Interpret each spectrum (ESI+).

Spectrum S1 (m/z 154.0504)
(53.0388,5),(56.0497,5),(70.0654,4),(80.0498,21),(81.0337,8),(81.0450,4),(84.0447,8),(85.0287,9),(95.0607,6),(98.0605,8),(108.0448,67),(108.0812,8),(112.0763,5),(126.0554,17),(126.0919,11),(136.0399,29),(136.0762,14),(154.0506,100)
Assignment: Likely formula C7H7NO3 ([M+H]+, ion C7H8NO3+). Estimated probability 0.79. Energy setting: 40.
Candidates for C7H7NO3 [M+H]+, with the chance of each: 5-Aminosalicylic acid, Nc1ccc(O)c(C(=O)O)c1 0.12; none of these 0.88
Peak assignments: 53.0388 = C4H5+; 56.0497 = C3H6N+ (loss of C4H2O3); 70.0654 = C4H8N+ (loss of C3O3); 80.0498 = C5H6N+ (loss of C2H2O3); 81.0337 = C5H5O+ (loss of C2H3NO2); 84.0447 = C4H6NO+ (loss of C3H2O2); 85.0287 = C4H5O2+ (loss of C3H3NO); 98.0605 = C5H8NO+ (loss of C2O2); 108.0448 = C6H6NO+ (loss of CH2O2); 126.0554 = C6H8NO2+ (loss of CO); 136.0399 = C7H6NO2+ (loss of H2O); 154.0506 = C7H8NO3+ precursor

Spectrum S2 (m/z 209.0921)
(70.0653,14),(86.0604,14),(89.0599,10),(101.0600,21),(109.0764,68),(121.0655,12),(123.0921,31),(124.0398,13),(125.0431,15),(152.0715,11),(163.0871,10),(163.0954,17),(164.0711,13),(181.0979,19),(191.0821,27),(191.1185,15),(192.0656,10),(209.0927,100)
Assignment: Likely formula C10H12N2O3 ([M+H]+, ion C10H13N2O3+). Estimated probability 0.78. Energy setting: 30.
Peak assignments: 70.0653 = C4H8N+; 86.0604 = C4H8NO+; 89.0599 = C4H9O2+; 101.0600 = C5H9O2+; 109.0764 = C6H9N2+; 121.0655 = C8H9O+ (loss of C2H4N2O2); 123.0921 = C7H11N2+ (loss of C3H2O3); 124.0398 = C6H6NO2+ (loss of C4H7NO); 152.0715 = C8H10NO2+ (loss of C2H3NO); 163.0871 = C9H11N2O+ (loss of CH2O2); 164.0711 = C9H10NO2+ (loss of CH3NO); 181.0979 = C9H13N2O2+ (loss of CO); 191.0821 = C10H11N2O2+ (loss of H2O); 209.0927 = C10H13N2O3+ precursor

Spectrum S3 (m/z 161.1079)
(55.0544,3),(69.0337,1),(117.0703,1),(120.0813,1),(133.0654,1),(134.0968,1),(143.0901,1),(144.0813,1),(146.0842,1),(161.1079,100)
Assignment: Likely formula C10H12N2 ([M+H]+, ion C10H13N2+). Estimated probability 0.86. Energy setting: 20.
Peak assignments: 55.0544 = C4H7+; 117.0703 = C9H9+ (loss of CH4N2); 120.0813 = C8H10N+ (loss of C2H3N); 134.0968 = C9H12N+ (loss of HCN); 144.0813 = C10H10N+ (loss of NH3); 146.0842 = C9H10N2+•; 161.1079 = C10H13N2+ precursor

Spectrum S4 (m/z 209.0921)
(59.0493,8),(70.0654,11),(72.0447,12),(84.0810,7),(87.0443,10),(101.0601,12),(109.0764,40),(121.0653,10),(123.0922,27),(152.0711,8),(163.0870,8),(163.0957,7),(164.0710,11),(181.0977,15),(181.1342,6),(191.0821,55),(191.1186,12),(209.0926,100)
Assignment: Likely formula C10H12N2O3 ([M+H]+, ion C10H13N2O3+). Estimated probability 0.79. Energy setting: 30.
Peak assignments: 59.0493 = C3H7O+; 70.0654 = C4H8N+; 72.0447 = C3H6NO+; 84.0810 = C5H10N+; 87.0443 = C4H7O2+; 101.0601 = C5H9O2+; 109.0764 = C6H9N2+; 121.0653 = C8H9O+ (loss of C2H4N2O2); 123.0922 = C7H11N2+ (loss of C3H2O3); 152.0711 = C8H10NO2+ (loss of C2H3NO); 163.0870 = C9H11N2O+ (loss of CH2O2); 164.0710 = C9H10NO2+ (loss of CH3NO); 181.0977 = C9H13N2O2+ (loss of CO); 191.0821 = C10H11N2O2+ (loss of H2O); 209.0926 = C10H13N2O3+ precursor

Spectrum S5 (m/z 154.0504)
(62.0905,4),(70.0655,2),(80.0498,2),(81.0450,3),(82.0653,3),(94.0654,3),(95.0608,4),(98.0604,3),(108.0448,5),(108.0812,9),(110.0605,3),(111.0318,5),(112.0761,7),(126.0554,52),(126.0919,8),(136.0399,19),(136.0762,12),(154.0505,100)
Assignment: Likely formula C7H7NO3 ([M+H]+, ion C7H8NO3+). Estimated probability 0.75. Energy setting: 40.
Candidates for C7H7NO3 [M+H]+, with the chance of each: 5-Aminosalicylic acid, Nc1ccc(O)c(C(=O)O)c1 0.10; none of these 0.90
Peak assignments: 70.0655 = C4H8N+ (loss of C3O3); 80.0498 = C5H6N+ (loss of C2H2O3); 82.0653 = C5H8N+ (loss of C2O3); 98.0604 = C5H8NO+ (loss of C2O2); 108.0448 = C6H6NO+ (loss of CH2O2); 110.0605 = C6H8NO+ (loss of CO2); 126.0554 = C6H8NO2+ (loss of CO); 136.0399 = C7H6NO2+ (loss of H2O); 154.0505 = C7H8NO3+ precursor

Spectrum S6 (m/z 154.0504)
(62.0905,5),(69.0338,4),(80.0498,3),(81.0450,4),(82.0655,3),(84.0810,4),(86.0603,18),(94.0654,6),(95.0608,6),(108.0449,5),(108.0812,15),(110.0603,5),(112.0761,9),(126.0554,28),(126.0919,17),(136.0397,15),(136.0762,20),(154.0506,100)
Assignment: Likely formula C7H7NO3 ([M+H]+, ion C7H8NO3+). Estimated probability 0.94. Energy setting: 40.
Peak assignments: 69.0338 = C4H5O+ (loss of C3H3NO2); 80.0498 = C5H6N+ (loss of C2H2O3); 82.0655 = C5H8N+ (loss of C2O3); 108.0449 = C6H6NO+ (loss of CH2O2); 110.0603 = C6H8NO+ (loss of CO2); 126.0554 = C6H8NO2+ (loss of CO); 136.0397 = C7H6NO2+ (loss of H2O); 154.0506 = C7H8NO3+ precursor

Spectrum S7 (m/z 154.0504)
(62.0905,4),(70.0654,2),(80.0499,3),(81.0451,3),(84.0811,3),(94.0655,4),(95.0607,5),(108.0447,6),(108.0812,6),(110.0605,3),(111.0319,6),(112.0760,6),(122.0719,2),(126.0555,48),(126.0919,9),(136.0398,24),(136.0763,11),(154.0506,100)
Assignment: Likely formula C7H7NO3 ([M+H]+, ion C7H8NO3+). Estimated probability 0.94. Energy setting: 40.
Peak assignments: 70.0654 = C4H8N+ (loss of C3O3); 80.0499 = C5H6N+ (loss of C2H2O3); 108.0447 = C6H6NO+ (loss of CH2O2); 110.0605 = C6H8NO+ (loss of CO2); 111.0319 = C5H5NO2+•; 126.0555 = C6H8NO2+ (loss of CO); 136.0398 = C7H6NO2+ (loss of H2O); 154.0506 = C7H8NO3+ precursor

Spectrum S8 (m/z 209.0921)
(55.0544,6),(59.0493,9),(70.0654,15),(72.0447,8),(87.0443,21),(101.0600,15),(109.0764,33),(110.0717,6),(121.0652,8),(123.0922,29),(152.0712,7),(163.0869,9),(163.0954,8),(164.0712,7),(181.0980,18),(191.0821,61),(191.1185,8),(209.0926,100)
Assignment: Likely formula C10H12N2O3 ([M+H]+, ion C10H13N2O3+). Estimated probability 0.80. Energy setting: 30.
Peak assignments: 55.0544 = C4H7+; 59.0493 = C3H7O+; 70.0654 = C4H8N+; 72.0447 = C3H6NO+; 87.0443 = C4H7O2+; 101.0600 = C5H9O2+; 109.0764 = C6H9N2+; 121.0652 = C8H9O+ (loss of C2H4N2O2); 123.0922 = C7H11N2+ (loss of C3H2O3); 152.0712 = C8H10NO2+ (loss of C2H3NO); 163.0869 = C9H11N2O+ (loss of CH2O2); 164.0712 = C9H10NO2+ (loss of CH3NO); 181.0980 = C9H13N2O2+ (loss of CO); 191.0821 = C10H11N2O2+ (loss of H2O); 209.0926 = C10H13N2O3+ precursor

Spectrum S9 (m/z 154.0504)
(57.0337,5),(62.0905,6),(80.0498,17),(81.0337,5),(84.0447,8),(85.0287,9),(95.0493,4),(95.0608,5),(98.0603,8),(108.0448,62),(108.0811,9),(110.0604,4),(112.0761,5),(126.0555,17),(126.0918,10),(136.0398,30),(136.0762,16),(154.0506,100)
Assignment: Likely formula C7H7NO3 ([M+H]+, ion C7H8NO3+). Estimated probability 0.79. Energy setting: 40.
Candidates for C7H7NO3 [M+H]+, with the chance of each: 5-Aminosalicylic acid, Nc1ccc(O)c(C(=O)O)c1 0.12; none of these 0.88
Peak assignments: 57.0337 = C3H5O+ (loss of C4H3NO2); 80.0498 = C5H6N+ (loss of C2H2O3); 81.0337 = C5H5O+ (loss of C2H3NO2); 84.0447 = C4H6NO+ (loss of C3H2O2); 85.0287 = C4H5O2+ (loss of C3H3NO); 95.0493 = C6H7O+ (loss of CHNO2); 98.0603 = C5H8NO+ (loss of C2O2); 108.0448 = C6H6NO+ (loss of CH2O2); 110.0604 = C6H8NO+ (loss of CO2); 126.0555 = C6H8NO2+ (loss of CO); 136.0398 = C7H6NO2+ (loss of H2O); 154.0506 = C7H8NO3+ precursor

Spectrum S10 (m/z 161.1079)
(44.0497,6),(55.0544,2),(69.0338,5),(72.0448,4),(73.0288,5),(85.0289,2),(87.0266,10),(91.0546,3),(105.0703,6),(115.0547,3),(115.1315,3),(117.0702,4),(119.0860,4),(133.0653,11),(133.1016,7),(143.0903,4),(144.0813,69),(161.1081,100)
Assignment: Likely formula C10H12N2 ([M+H]+, ion C10H13N2+). Estimated probability 0.92. Energy setting: 20.
Candidates for C10H12N2 [M+H]+, with the chance of each: Tryptamine, NCCc1c[nH]c2ccccc12 0.09; tolazoline, c1ccc(CC2=NCCN2)cc1 0.03; none of these 0.88
Peak assignments: 44.0497 = C2H6N+; 91.0546 = C7H7+ (loss of C3H6N2); 105.0703 = C8H9+ (loss of C2H4N2); 117.0702 = C9H9+ (loss of CH4N2); 119.0860 = C9H11+ (loss of CH2N2); 144.0813 = C10H10N+ (loss of NH3); 161.1081 = C10H13N2+ precursor

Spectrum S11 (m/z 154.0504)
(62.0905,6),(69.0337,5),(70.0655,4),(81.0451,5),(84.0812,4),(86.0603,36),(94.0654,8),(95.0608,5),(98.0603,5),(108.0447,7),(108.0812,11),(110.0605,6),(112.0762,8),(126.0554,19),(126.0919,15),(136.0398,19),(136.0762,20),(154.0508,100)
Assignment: Likely formula C7H7NO3 ([M+H]+, ion C7H8NO3+). Estimated probability 0.92. Energy setting: 40.
Peak assignments: 69.0337 = C4H5O+ (loss of C3H3NO2); 70.0655 = C4H8N+ (loss of C3O3); 98.0603 = C5H8NO+ (loss of C2O2); 108.0447 = C6H6NO+ (loss of CH2O2); 110.0605 = C6H8NO+ (loss of CO2); 126.0554 = C6H8NO2+ (loss of CO); 136.0398 = C7H6NO2+ (loss of H2O); 154.0508 = C7H8NO3+ precursor

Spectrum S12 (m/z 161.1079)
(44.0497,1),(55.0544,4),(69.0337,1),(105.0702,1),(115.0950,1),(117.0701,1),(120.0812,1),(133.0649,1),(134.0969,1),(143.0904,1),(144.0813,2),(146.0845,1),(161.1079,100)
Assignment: Likely formula C10H12N2 ([M+H]+, ion C10H13N2+). Estimated probability 0.89. Energy setting: 20.
Peak assignments: 44.0497 = C2H6N+; 55.0544 = C4H7+; 105.0702 = C8H9+ (loss of C2H4N2); 117.0701 = C9H9+ (loss of CH4N2); 120.0812 = C8H10N+ (loss of C2H3N); 134.0969 = C9H12N+ (loss of HCN); 144.0813 = C10H10N+ (loss of NH3); 146.0845 = C9H10N2+•; 161.1079 = C10H13N2+ precursor

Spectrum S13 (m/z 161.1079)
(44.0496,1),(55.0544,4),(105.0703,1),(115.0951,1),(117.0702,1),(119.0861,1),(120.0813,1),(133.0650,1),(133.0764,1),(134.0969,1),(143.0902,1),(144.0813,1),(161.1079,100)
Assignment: Likely formula C10H12N2 ([M+H]+, ion C10H13N2+). Estimated probability 0.88. Energy setting: 20.
Peak assignments: 44.0496 = C2H6N+; 55.0544 = C4H7+; 105.0703 = C8H9+ (loss of C2H4N2); 117.0702 = C9H9+ (loss of CH4N2); 119.0861 = C9H11+ (loss of CH2N2); 120.0813 = C8H10N+ (loss of C2H3N); 133.0764 = C8H9N2+ (loss of C2H4); 134.0969 = C9H12N+ (loss of HCN); 144.0813 = C10H10N+ (loss of NH3); 161.1079 = C10H13N2+ precursor

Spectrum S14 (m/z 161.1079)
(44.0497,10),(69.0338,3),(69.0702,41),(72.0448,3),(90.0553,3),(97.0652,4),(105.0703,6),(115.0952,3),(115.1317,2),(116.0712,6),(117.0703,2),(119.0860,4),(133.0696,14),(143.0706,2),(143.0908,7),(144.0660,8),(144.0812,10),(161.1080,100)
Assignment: Likely formula C10H12N2 ([M+H]+, ion C10H13N2+). Estimated probability 0.93. Energy setting: 20.
Candidates for C10H12N2 [M+H]+, with the chance of each: tolazoline, c1ccc(CC2=NCCN2)cc1 0.16; Tryptamine, NCCc1c[nH]c2ccccc12 0.03; none of these 0.81
Peak assignments: 44.0497 = C2H6N+; 69.0702 = C5H9+ (loss of C5H4N2); 105.0703 = C8H9+ (loss of C2H4N2); 117.0703 = C9H9+ (loss of CH4N2); 119.0860 = C9H11+ (loss of CH2N2); 144.0812 = C10H10N+ (loss of NH3); 161.1080 = C10H13N2+ precursor

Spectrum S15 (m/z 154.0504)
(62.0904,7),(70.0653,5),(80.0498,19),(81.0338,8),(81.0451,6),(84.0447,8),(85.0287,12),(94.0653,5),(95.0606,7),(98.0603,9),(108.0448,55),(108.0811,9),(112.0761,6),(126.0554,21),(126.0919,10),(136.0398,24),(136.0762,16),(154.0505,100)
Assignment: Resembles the [M+H]+ spectrum of 2-(hydroxymethyl)benzoic acid (O=C(O)c1ccccc1CO, m/z 153.0546); the precursor differs by +N -CH. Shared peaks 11, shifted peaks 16. So [M+H]+ of C7H7NO3. The scaffold is a hypothesis. Energy setting: 40.
Peak assignments: 70.0653 = C4H8N+ (loss of C3O3); 80.0498 = C5H6N+ (loss of C2H2O3); 81.0338 = C5H5O+ (loss of C2H3NO2); 84.0447 = C4H6NO+ (loss of C3H2O2); 85.0287 = C4H5O2+ (loss of C3H3NO); 98.0603 = C5H8NO+ (loss of C2O2); 108.0448 = C6H6NO+ (loss of CH2O2); 126.0554 = C6H8NO2+ (loss of CO); 136.0398 = C7H6NO2+ (loss of H2O); 154.0505 = C7H8NO3+ precursor

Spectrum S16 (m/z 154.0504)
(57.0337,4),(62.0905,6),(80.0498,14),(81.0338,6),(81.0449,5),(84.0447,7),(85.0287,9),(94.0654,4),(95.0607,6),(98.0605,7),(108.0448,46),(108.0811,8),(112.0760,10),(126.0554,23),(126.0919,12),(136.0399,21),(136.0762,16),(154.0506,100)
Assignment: Likely formula C7H7NO3 ([M+H]+, ion C7H8NO3+). Estimated probability 0.79. Energy setting: 40.
Candidates for C7H7NO3 [M+H]+, with the chance of each: 5-Aminosalicylic acid, Nc1ccc(O)c(C(=O)O)c1 0.12; none of these 0.88
Peak assignments: 57.0337 = C3H5O+ (loss of C4H3NO2); 80.0498 = C5H6N+ (loss of C2H2O3); 81.0338 = C5H5O+ (loss of C2H3NO2); 84.0447 = C4H6NO+ (loss of C3H2O2); 85.0287 = C4H5O2+ (loss of C3H3NO); 98.0605 = C5H8NO+ (loss of C2O2); 108.0448 = C6H6NO+ (loss of CH2O2); 126.0554 = C6H8NO2+ (loss of CO); 136.0399 = C7H6NO2+ (loss of H2O); 154.0506 = C7H8NO3+ precursor

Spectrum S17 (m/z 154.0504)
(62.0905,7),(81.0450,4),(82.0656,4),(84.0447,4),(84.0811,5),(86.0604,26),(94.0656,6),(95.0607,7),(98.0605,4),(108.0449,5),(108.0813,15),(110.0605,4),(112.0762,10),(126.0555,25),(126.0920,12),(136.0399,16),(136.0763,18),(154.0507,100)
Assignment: Likely formula C7H7NO3 ([M+H]+, ion C7H8NO3+). Estimated probability 0.90. Energy setting: 40.
Peak assignments: 82.0656 = C5H8N+ (loss of C2O3); 84.0447 = C4H6NO+ (loss of C3H2O2); 98.0605 = C5H8NO+ (loss of C2O2); 108.0449 = C6H6NO+ (loss of CH2O2); 110.0605 = C6H8NO+ (loss of CO2); 126.0555 = C6H8NO2+ (loss of CO); 136.0399 = C7H6NO2+ (loss of H2O); 154.0507 = C7H8NO3+ precursor

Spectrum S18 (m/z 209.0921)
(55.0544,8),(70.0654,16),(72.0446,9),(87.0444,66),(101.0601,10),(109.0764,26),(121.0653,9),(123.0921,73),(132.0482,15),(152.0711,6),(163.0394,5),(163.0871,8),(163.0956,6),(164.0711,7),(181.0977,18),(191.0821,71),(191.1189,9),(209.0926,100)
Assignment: Likely formula C10H12N2O3 ([M+H]+, ion C10H13N2O3+). Estimated probability 0.81. Energy setting: 30.
Peak assignments: 55.0544 = C4H7+; 70.0654 = C4H8N+; 72.0446 = C3H6NO+; 87.0444 = C4H7O2+; 101.0601 = C5H9O2+; 109.0764 = C6H9N2+; 121.0653 = C8H9O+ (loss of C2H4N2O2); 123.0921 = C7H11N2+ (loss of C3H2O3); 152.0711 = C8H10NO2+ (loss of C2H3NO); 163.0394 = C9H7O3+ (loss of CH6N2); 163.0871 = C9H11N2O+ (loss of CH2O2); 164.0711 = C9H10NO2+ (loss of CH3NO); 181.0977 = C9H13N2O2+ (loss of CO); 191.0821 = C10H11N2O2+ (loss of H2O); 209.0926 = C10H13N2O3+ precursor

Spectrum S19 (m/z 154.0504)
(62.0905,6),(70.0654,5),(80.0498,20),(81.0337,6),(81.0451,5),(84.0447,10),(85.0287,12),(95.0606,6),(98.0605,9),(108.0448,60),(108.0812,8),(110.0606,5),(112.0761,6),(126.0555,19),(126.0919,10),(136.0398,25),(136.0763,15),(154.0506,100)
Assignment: Likely formula C7H7NO3 ([M+H]+, ion C7H8NO3+). Estimated probability 0.79. Energy setting: 40.
Candidates for C7H7NO3 [M+H]+, with the chance of each: 5-Aminosalicylic acid, Nc1ccc(O)c(C(=O)O)c1 0.12; none of these 0.88
Peak assignments: 70.0654 = C4H8N+ (loss of C3O3); 80.0498 = C5H6N+ (loss of C2H2O3); 81.0337 = C5H5O+ (loss of C2H3NO2); 84.0447 = C4H6NO+ (loss of C3H2O2); 85.0287 = C4H5O2+ (loss of C3H3NO); 98.0605 = C5H8NO+ (loss of C2O2); 108.0448 = C6H6NO+ (loss of CH2O2); 110.0606 = C6H8NO+ (loss of CO2); 126.0555 = C6H8NO2+ (loss of CO); 136.0398 = C7H6NO2+ (loss of H2O); 154.0506 = C7H8NO3+ precursor

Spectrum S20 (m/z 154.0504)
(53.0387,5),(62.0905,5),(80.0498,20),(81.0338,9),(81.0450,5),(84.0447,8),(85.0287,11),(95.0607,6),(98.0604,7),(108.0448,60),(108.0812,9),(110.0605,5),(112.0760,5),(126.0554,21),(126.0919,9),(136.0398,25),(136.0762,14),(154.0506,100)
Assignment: Likely formula C7H7NO3 ([M+H]+, ion C7H8NO3+). Estimated probability 0.79. Energy setting: 40.
Candidates for C7H7NO3 [M+H]+, with the chance of each: 5-Aminosalicylic acid, Nc1ccc(O)c(C(=O)O)c1 0.12; none of these 0.88
Peak assignments: 53.0387 = C4H5+; 80.0498 = C5H6N+ (loss of C2H2O3); 81.0338 = C5H5O+ (loss of C2H3NO2); 84.0447 = C4H6NO+ (loss of C3H2O2); 85.0287 = C4H5O2+ (loss of C3H3NO); 98.0604 = C5H8NO+ (loss of C2O2); 108.0448 = C6H6NO+ (loss of CH2O2); 110.0605 = C6H8NO+ (loss of CO2); 126.0554 = C6H8NO2+ (loss of CO); 136.0398 = C7H6NO2+ (loss of H2O); 154.0506 = C7H8NO3+ precursor

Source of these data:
Acquired on: Thermo Orbitrap Exploris 480
Preparation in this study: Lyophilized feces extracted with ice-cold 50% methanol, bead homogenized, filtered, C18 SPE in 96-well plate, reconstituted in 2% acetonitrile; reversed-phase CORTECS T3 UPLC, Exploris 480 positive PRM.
This injection: extract: 50% methanol, C18 solid phase extraction; material: feces; clinical group: ME/CFS patient; condition: MECFS; sample source: Fecal sample
Study: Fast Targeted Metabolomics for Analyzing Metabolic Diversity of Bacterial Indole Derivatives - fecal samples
